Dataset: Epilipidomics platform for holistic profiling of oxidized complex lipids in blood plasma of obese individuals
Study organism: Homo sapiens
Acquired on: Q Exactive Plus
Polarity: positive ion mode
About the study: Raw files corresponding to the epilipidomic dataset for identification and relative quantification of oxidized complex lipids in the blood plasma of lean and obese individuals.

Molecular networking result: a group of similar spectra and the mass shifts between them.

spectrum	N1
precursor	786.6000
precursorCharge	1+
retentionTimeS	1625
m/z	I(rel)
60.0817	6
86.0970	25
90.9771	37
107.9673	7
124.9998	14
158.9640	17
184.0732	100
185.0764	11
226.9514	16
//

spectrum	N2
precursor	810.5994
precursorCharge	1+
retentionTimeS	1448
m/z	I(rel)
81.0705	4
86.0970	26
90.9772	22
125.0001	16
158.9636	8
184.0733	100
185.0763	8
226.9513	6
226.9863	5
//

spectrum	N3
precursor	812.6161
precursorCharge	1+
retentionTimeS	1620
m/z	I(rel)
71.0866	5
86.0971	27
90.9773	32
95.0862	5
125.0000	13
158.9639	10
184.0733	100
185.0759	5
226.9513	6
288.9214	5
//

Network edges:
N2 to N3: +2.0167, +H2
N1 to N3: +26.0161, +C2H2

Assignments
N2: Main product ions: 86.0970 C5H12N+, 81.0705 C6H9+. PC 38:4, C46H84NO8P, [M+H]+; phosphatidylcholine by its class-specific fragments.
N3: Fragments: 95.0862 C7H11+, 86.0971 C5H12N+, 71.0866 C5H11+. Fragments are those of a phosphatidylcholine. Mass fits PC 38:3, C46H86NO8P, as [M+H]+.
N1: Fragment formulas: 86.0970 C5H12N+, 60.0817 C3H10N+. Lipid: PC 36:2 (C44H84NO8P, [M+H]+).
